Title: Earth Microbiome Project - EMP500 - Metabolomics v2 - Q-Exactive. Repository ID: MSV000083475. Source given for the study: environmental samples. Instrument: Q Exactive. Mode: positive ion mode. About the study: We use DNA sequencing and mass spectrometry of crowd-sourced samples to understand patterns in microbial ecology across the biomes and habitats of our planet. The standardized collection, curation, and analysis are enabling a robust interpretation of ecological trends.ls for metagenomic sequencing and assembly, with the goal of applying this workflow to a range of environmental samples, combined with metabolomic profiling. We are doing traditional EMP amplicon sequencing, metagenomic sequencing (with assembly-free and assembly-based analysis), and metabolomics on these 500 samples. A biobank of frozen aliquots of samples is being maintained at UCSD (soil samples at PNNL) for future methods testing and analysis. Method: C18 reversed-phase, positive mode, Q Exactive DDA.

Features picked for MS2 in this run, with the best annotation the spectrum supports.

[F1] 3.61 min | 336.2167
123.0440  537 <C7H7O2+>
131.0490  692 <C9H7O+>
137.0597  543 <C8H9O2+ loss of C11H21NO2>
145.0644  519 <C10H9O+ loss of C9H21NO3>
147.0440  1069 <C9H7O2+ loss of C10H23NO2>
149.0596  6707 <C9H9O2+ loss of C10H21NO2>
161.0592  509 <C10H9O2+ loss of C9H21NO2>
163.0751  2383 <C10H11O2+ loss of C9H19NO2>
173.0593  710 <C11H9O2+ loss of C8H21NO2>
175.0751  986 <C11H11O2+ loss of C8H19NO2>
177.0910  723 <C11H13O2+ loss of C8H17NO2>
187.0750  370
189.0911  373 <C12H13O2+ loss of C7H17NO2>
255.1384  754 <C17H19O2+ loss of C2H11NO2>
273.1482  2438 <C17H21O3+ loss of C2H9NO>
290.1759  415 <C17H24NO3+ loss of C2H6O>
319.1888  630
336.2162  10000 <precursor>
Result: Ion formula probably C19H30NO4+. Estimated probability 0.74.

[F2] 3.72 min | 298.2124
60.0560  6206
81.0336  737 <C5H5O+>
83.0855  289 <C6H11+>
95.0490  239
105.0697  221
111.0803  318 <C7H11O+ loss of C8H17N3O2>
119.0856  414 <C9H11+ loss of C6H17N3O3>
133.1008  224
147.1167  220
157.1013  198
161.1324  818 <C12H17+ loss of C3H11N3O3>
175.1120  306 <C12H15O+ loss of C3H13N3O2>
193.1220  1605 <C12H17O2+ loss of C3H11N3O>
221.1528  354 <C14H21O2+ loss of CH7N3O>
234.1607  293 <C13H20N3O+ loss of C2H8O2>
257.0554  1561
298.2122  10000 <precursor>
Result: Ion C15H28N3O3+; neutral C15H27N3O3, RDBE 4; structure open.

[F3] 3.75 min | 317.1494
152.0704  913 <C8H10NO2+ loss of C9H11NO2>
165.0555  474 <C9H9O3+ loss of C8H12N2O>
214.1062  432
229.1335  10000 <C14H17N2O+ loss of C3H4O3>
255.1484  937 <C16H19N2O+ loss of CH2O3>
257.1278  4941 <C15H17N2O2+ loss of C2H4O2>
269.8888  468
271.1439  4121 <C16H19N2O2+ loss of CH2O2>
285.1233  618 <C16H17N2O3+ loss of CH4O>
289.1544  5923 <C16H21N2O3+ loss of CO>
299.1382  3267 <C17H19N2O3+ loss of H2O>
317.1483  793 <precursor>
Result: C17H21N2O4+; most likely C17H20N2O4 as [M+H]+. No structure assigned. Estimated probability 0.86.
Candidates for C17H20N2O4 [M+H]+, with the chance of each: CCC1=C(C)C(=O)NC1=Cc1[nH]c(C=O)c(CCC(=O)O)c1C (in silico) 11%; CCC1=C(C)C(=Cc2[nH]c(C=O)c(CCC(=O)O)c2C)NC1=O (in silico) 5%; other 84%

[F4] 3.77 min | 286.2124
60.0560  742
93.0696  122 <C7H9+ loss of C7H19N3O3>
109.1008  196 <C8H13+ loss of C6H15N3O3>
119.0859  104
121.1012  121
135.1166  179 <C10H15+ loss of C4H13N3O3>
154.1223  829 <C9H16NO+ loss of C5H12N2O2>
200.1640  1819 <C11H22NO2+ loss of C3H6N2O>
222.1855  157
223.1461  152
226.1807  206 <C13H24NO2+ loss of CH4N2O>
240.1689  196
268.2018  3018 <C14H26N3O2+ loss of H2O>
268.2268  232
269.1527  128
286.2118  10000 <precursor>
Result: C14H28N3O3+; most likely C14H27N3O3 as [M+H]+. No structure assigned. Estimated probability 0.80.

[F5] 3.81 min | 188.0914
61.0288  566 <C2H5O2+ loss of C6H9NO2>
70.0290  370
82.0652  509 <C5H8N+ loss of C3H6O4>
83.0492  498 <C5H7O+ loss of C3H7NO3>
84.0444  10000 <C4H6NO+ loss of C4H8O3>
85.0283  1476 <C4H5O2+ loss of C4H9NO2>
87.0440  850 <C4H7O2+ loss of C4H7NO2>
110.0600  477 <C6H8NO+ loss of C2H6O3>
126.0549  673 <C6H8NO2+ loss of C2H6O2>
128.0705  972 <C6H10NO2+ loss of C2H4O2>
146.0596  484
188.0916  1858 <precursor>
Result: Composition C8H14NO4+; not identified further. Likely class: Organooxygen compounds. Estimated probability 1.00.

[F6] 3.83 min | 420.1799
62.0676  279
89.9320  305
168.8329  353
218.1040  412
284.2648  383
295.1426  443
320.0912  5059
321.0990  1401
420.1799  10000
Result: Unknown.

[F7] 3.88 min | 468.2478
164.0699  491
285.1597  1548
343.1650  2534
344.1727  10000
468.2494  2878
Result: Unknown.

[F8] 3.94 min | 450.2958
55.0544  235
81.0700  397 <C6H9+>
83.0855  258 <C6H11+>
93.0699  242
95.0600  713 <C5H7N2+>
110.0711  6313 <C5H8N3+>
112.0868  568 <C5H10N3+>
156.0767  2878 <C6H10N3O2+>
204.1892  227
225.8789  278
249.2583  272 <C18H33+>
274.0232  230
404.2915  1998 <C23H38N3O3+ loss of CH2O2>
406.3053  498 <C23H40N3O3+ loss of CO2>
450.2957  10000 <precursor>
Result: C24H40N3O5+; most likely C24H39N3O5 as [M+H]+. No structure assigned. Estimated probability 0.76.

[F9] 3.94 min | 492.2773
139.8744  591
210.0407  553
394.3090  2249 <C27H40NO+ loss of H2O4S>
412.3207  10000 <C27H42NO2+ loss of SO3>
492.2779  1209 <precursor>
Result: Composition C27H42NO5S+; not identified further. Estimated probability 0.97.

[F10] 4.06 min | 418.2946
55.0250  524
81.0699  1229 <C6H9+>
93.0699  838 <C7H9+>
95.0856  984 <C7H11+>
149.0596  1892 <C9H9O2+>
151.0740  656
161.0604  607 <C10H9O2+>
173.0601  1049 <C11H9O2+>
175.0752  760 <C11H11O2+>
295.2998  791
400.2855  1165 <C25H38NO3+ loss of H2O>
418.2948  10000 <precursor>
Result: Composition C25H40NO4+; not identified further. Estimated probability 0.96.

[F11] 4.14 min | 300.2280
60.0560  903
81.0699  102
149.1322  113 <C11H17+ loss of C4H13N3O3>
168.1382  668 <C10H18NO+ loss of C5H12N2O2>
195.1375  103
211.1439  94
214.1799  1465 <C12H24NO2+ loss of C3H6N2O>
240.1954  286 <C14H26NO2+ loss of CH4N2O>
254.1859  263 <C13H24N3O2+ loss of C2H6O>
256.2020  135 <C13H26N3O2+ loss of C2H4O>
282.2173  2725 <C15H28N3O2+ loss of H2O>
300.2279  10000 <precursor>
Result: Ion formula probably C15H30N3O3+. Estimated probability 0.69.

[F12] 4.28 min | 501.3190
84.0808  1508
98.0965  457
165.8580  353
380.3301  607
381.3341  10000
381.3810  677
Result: Unassigned.

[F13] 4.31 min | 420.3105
67.0545  561 <C5H7+>
71.0859  476 <C5H11+>
81.0699  645 <C6H9+>
83.0857  419 <C6H11+>
85.1013  447 <C6H13+>
95.0854  726 <C7H11+>
123.0443  524 <C7H7O2+>
131.0492  313 <C9H7O+>
137.0598  740 <C8H9O2+>
147.0438  789 <C9H7O2+>
149.0596  2629 <C9H9O2+>
161.0597  881 <C10H9O2+>
163.0752  891 <C10H11O2+>
173.0597  597 <C11H9O2+>
175.0753  1010 <C11H11O2+>
189.0907  371 <C12H13O2+>
402.2996  894 <C25H40NO3+ loss of H2O>
420.3106  10000 <precursor>
Result: Composition C25H42NO4+; not identified further. Estimated probability 0.96.

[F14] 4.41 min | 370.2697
55.0547  334 <C4H7+>
58.0404  989
60.0559  952
67.0545  292 <C5H7+>
71.0858  225 <C5H11+>
74.0350  1059
76.0507  1898
81.0698  346 <C6H9+>
95.0855  522 <C7H11+>
97.1011  416 <C7H13+>
107.0853  246 <C8H11+>
109.1013  278 <C8H13+>
125.0961  383 <C8H13O+>
198.1594  285 <C10H20N3O+ loss of C9H16O3>
270.1827  237
317.2631  197
352.2595  2091 <C19H34N3O3+ loss of H2O>
370.2700  10000 <precursor>
Result: Ion formula probably C19H36N3O4+. Estimated probability 0.88.

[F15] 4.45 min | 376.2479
55.0546  598 <C4H7+>
60.0447  224 <C2H6NO+>
83.0492  354 <C5H7O+>
92.0489  231 <C6H6N+>
101.0596  1072 <C5H9O2+>
120.8774  197
230.1536  3757 <C15H20NO+ loss of C7H14O3>
276.1960  1247 <C17H26NO2+ loss of C5H8O2>
376.2477  10000 <precursor>
Result: Composition C22H34NO4+; not identified further. Estimated probability 0.99.

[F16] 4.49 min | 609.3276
98.0966  334
108.0806  690 <C7H10N+>
116.1068  1460 <C6H14NO+>
126.0912  367
133.1334  1744 <C6H17N2O+>
148.0756  2471 <C9H10NO+>
150.0916  1614 <C9H12NO+>
166.0861  10000 <C9H12NO2+>
168.1018  6250 <C9H14NO2+>
273.1607  552
275.1740  1061
291.1703  2482 <C16H23N2O3+>
293.1855  3022 <C16H25N2O3+>
Result: Composition C33H45N4O7+; not identified further. Likely class: Tetrapyrroles and derivatives. Estimated probability 0.96.

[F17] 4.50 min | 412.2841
76.0406  4644
107.0867  1658
133.1011  1183 <C10H13+>
145.1010  1327 <C11H13+>
157.1011  1272 <C12H13+>
158.0811  3438 <C7H12NO3+>
159.1167  1771 <C12H15+>
185.1323  1197 <C14H17+>
199.1479  2074 <C15H19+>
209.1323  4553 <C16H17+>
211.1482  1725 <C16H19+>
213.1635  2673 <C16H21+ loss of C10H17NO3>
225.1636  1625 <C17H21+ loss of C9H17NO3>
227.1431  3293 <C16H19O+ loss of C10H19NO2>
227.1785  1709 <C17H23+ loss of C9H15NO3>
319.2418  6558 <C24H31+ loss of C2H7NO3>
337.2523  10000 <C24H33O+ loss of C2H5NO2>
412.2830  8716 <precursor>
Result: C26H38NO3+; most likely C26H41NO5 as [M+H-2H2O]+. No structure assigned. Estimated probability 0.90.

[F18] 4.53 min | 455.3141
95.0854  6235 <C7H11+>
105.0699  3975 <C8H9+>
107.0853  5654 <C8H11+>
109.1010  4277 <C8H13+>
119.0854  10000 <C9H11+>
121.1011  6528 <C9H13+>
133.1012  4478 <C10H13+>
145.1009  4751 <C11H13+>
147.1168  4958 <C11H15+>
149.1320  3970 <C11H17+>
159.1167  4517 <C12H15+>
173.1323  3809 <C13H17+>
175.1476  4272 <C13H19+>
177.1636  8345 <C13H21+>
187.1484  6157 <C14H19+>
189.1637  8970 <C14H21+>
203.1795  7109 <C15H23+>
455.3161  5771 <precursor>
Result: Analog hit: Asiatic Acid | CC1CCC2(C(=O)O)CCC3(C)C(=CCC4C5(C)CC(O)C(O)C(C)(CO)C5CCC43C)C2C1C | [M+H-H2O]+ | delta -16.0313 | -CH4. 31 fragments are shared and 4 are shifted. Ion formula C29H43O4+. Treat the relationship as a lead only.

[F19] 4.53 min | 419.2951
95.0854  3538 <C7H11+>
109.1012  2338 <C8H13+>
119.0855  5200 <C9H11+>
121.1011  2729 <C9H13+>
133.1009  2040 <C10H13+>
145.1012  5825 <C11H13+>
147.1165  2576 <C11H15+>
157.1016  2969 <C12H13+>
159.1170  3140 <C12H15+>
173.1323  6338 <C13H17+>
183.1169  2517 <C14H15+>
185.1326  4192 <C14H17+>
187.1475  6108 <C14H19+>
189.1637  3582 <C14H21+>
199.1480  5005 <C15H19+>
201.1636  3904 <C15H21+>
373.2890  3137 <C28H37+ loss of CH2O2>
419.2952  10000 <precursor>
Result: Composition C29H39O2+; not identified further. Estimated probability 0.91.

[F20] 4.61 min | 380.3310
81.0698  150 <C6H9+>
91.8705  126
93.0697  156 <C7H9+>
98.0965  158 <C6H12N+>
105.0696  211 <C8H9+>
107.0855  151 <C8H11+>
121.1011  372 <C9H13+>
133.1011  320 <C10H13+>
147.1170  367 <C11H15+>
150.1277  2372 <C10H16N+>
151.1358  150
152.1432  1567 <C10H18N+>
159.1166  226 <C12H15+>
163.1455  131
173.1325  233 <C13H17+>
229.1961  163
245.7233  126
380.3316  10000 <precursor>
Result: Level 4: C27H42N+.

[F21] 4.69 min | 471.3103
81.0700  1147 <C6H9+>
93.0700  1481 <C7H9+>
95.0855  1481 <C7H11+>
105.0696  848 <C8H9+>
107.0854  1188 <C8H11+>
109.1010  1824 <C8H13+>
119.0853  1283 <C9H11+>
121.1008  1393 <C9H13+>
123.1170  908 <C9H15+>
133.1008  989 <C10H13+>
145.1016  1008 <C11H13+>
147.1167  1241 <C11H15+>
161.1324  803 <C12H17+>
187.1483  1606 <C14H19+>
191.1430  835 <C13H19O+>
268.8500  817
453.2959  822
471.3108  10000 <precursor>
Result: Composition C29H43O5+; not identified further. Estimated probability 0.97.

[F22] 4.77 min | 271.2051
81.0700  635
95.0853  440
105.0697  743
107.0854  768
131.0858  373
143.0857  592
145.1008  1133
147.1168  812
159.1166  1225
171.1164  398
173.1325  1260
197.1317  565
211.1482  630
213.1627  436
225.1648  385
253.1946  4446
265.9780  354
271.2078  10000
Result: Not annotated.

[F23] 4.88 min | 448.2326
55.0182  920 <C3H3O+>
81.0698  343
107.0853  497 <C8H11+>
129.0545  10000 <C6H9O3+>
135.0803  5181 <C9H11O+>
137.0593  393
147.1166  433 <C11H15+>
159.1172  436 <C12H15+>
173.0958  1141 <C12H13O+>
191.1071  443 <C12H15O2+>
209.1170  8687 <C12H17O3+>
253.1939  1691
254.1985  3015
263.1268  1986 <C15H19O4+ loss of C9H15NO3>
271.2054  2527 <C19H27O+ loss of C5H7NO6>
272.2087  4487
289.2166  402 <C19H29O2+ loss of C5H5NO5>
290.2180  529
Result: C24H34NO7+; most likely C24H30O7 as [M+NH4]+. No structure assigned. Estimated probability 0.95.
Candidates for C24H30O7 [M+NH4]+, with the chance of each: C=CC(=O)OCC(O)COc1ccc(C(C)(C)c2ccc(OCC(O)CO)cc2)cc1 (in silico) 20%; other 80%

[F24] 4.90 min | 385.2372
81.0700  817 <C6H9+>
85.0649  437 <C5H9O+>
93.0697  586 <C7H9+>
95.0853  796 <C7H11+>
97.0647  602 <C6H9O+>
105.0698  455 <C8H9+>
107.0857  374 <C8H11+>
119.0853  478 <C9H11+>
121.1009  635 <C9H13+>
133.1012  567 <C10H13+>
145.1012  1135 <C11H13+>
147.1165  528 <C11H15+>
159.1166  613 <C12H15+>
173.0961  950 <C12H13O+>
216.1144  883 <C14H16O2+•>
323.2009  822 <C22H27O2+ loss of C2H6O2>
367.2262  2443 <C24H31O3+ loss of H2O>
385.2367  10000 <precursor>
Result: Composition C24H33O4+; not identified further. Likely class: Steroids and steroid derivatives. Estimated probability 0.99.

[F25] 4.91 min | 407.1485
72.0811  357
131.0491  2158 <C9H7O+>
161.0595  786 <C10H9O2+>
169.0643  426 <C12H9O+>
186.0670  439
201.0907  2766 <C13H13O2+>
229.0858  10000 <C14H13O3+ loss of C10H10O3>
231.1014  811 <C14H15O3+ loss of C10H8O3>
259.0963  3506 <C15H15O4+ loss of C9H8O2>
407.1497  417 <precursor>
Result: Ion formula probably C24H23O6+. Estimated probability 0.80.

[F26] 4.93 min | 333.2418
81.0699  1098 <C6H9+>
85.0648  4023 <C5H9O+>
107.0854  1683 <C8H11+>
109.1012  1467 <C8H13+>
121.1009  1530 <C9H13+>
133.1012  1202 <C10H13+>
135.1168  1238 <C10H15+ loss of C11H18O3>
145.1013  1616 <C11H13+ loss of C10H20O3>
147.1164  1484 <C11H15+ loss of C10H18O3>
161.1329  1029
173.1320  1763 <C13H17+ loss of C8H16O3>
215.1429  2263 <C15H19O+ loss of C6H14O2>
223.1482  1288
279.2095  1240
297.2204  3027 <C21H29O+ loss of 2 H2O>
315.1952  1078
315.2315  2251 <C21H31O2+ loss of H2O>
333.2413  10000 <precursor>
Result: Level 3: C21H32O3 | [M+H]+ | Alfaxalone or isomer | CC(=O)C1CCC2C3CCC4CC(O)CCC4(C)C3C(=O)CC12C

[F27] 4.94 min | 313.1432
69.0702  3730 <C5H9+>
159.0440  1074 <C10H7O2+ loss of C9H14O2>
183.0805  1750 <C13H11O+ loss of C6H10O3>
185.0593  876 <C12H9O2+ loss of C7H12O2>
197.0596  6040 <C13H9O2+ loss of C6H12O2>
199.0750  1130 <C13H11O2+ loss of C6H10O2>
211.0752  7861 <C14H11O2+ loss of C5H10O2>
214.0984  3022 <C14H14O2+•>
215.0698  656 <C13H11O3+ loss of C6H10O>
215.1067  1083 <C14H15O2+ loss of C5H6O2>
227.0699  1161 <C14H11O3+ loss of C5H10O>
229.0865  684 <C14H13O3+ loss of C5H8O>
239.0700  1020 <C15H11O3+ loss of C4H10O>
253.1221  10000 <C17H17O2+ loss of C2H4O2>
257.0799  1323 <C15H13O4+ loss of C4H8>
267.1380  1102 <C18H19O2+ loss of CH2O2>
295.1327  1711 <C19H19O3+ loss of H2O>
313.1429  4502 <precursor>
Result: Composition C19H21O4+; not identified further. Estimated probability 0.98.

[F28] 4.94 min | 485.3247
95.0854  795 <C7H11+>
105.0695  886 <C8H9+>
107.0854  851 <C8H11+>
119.0854  734 <C9H11+>
121.1005  873 <C9H13+>
133.1011  667 <C10H13+>
135.0804  1234 <C9H11O+>
135.1163  711 <C10H15+>
145.1010  862 <C11H13+>
147.1165  1014 <C11H15+>
159.1164  1367 <C12H15+>
161.1321  824 <C12H17+>
173.0968  813
173.1315  928 <C13H17+>
187.1482  674 <C14H19+>
191.1792  1466
467.3206  889
485.3273  10000 <precursor>
Result: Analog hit: enoxolone | CC1(C(=O)O)CCC2(C)CCC3(C)C(=CC(=O)C4C5(C)CCC(O)C(C)(C)C5CCC43C)C2C1 | [M+H-H2O]+ | delta +31.9898 | +O2. (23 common, 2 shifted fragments) Ion formula C30H45O5+. Treat the relationship as a lead only.

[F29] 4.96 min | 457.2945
81.0700  556 <C6H9+>
95.0856  1035 <C7H11+>
105.0698  544 <C8H9+>
107.0856  884 <C8H11+>
109.1011  737 <C8H13+>
121.1012  501 <C9H13+>
133.1014  532 <C10H13+>
145.1012  589 <C11H13+>
147.1167  556 <C11H15+>
159.1159  642 <C12H15+>
173.0963  538 <C12H13O+>
175.1485  580 <C13H19+>
187.1115  2805 <C13H15O+>
189.1278  1105 <C13H17O+>
201.1276  1575 <C14H17O+>
201.1640  594 <C15H21+>
233.1170  3828 <C14H17O3+>
457.2964  10000 <precursor>
Result: Composition C28H41O5+; not identified further. Estimated probability 0.99.
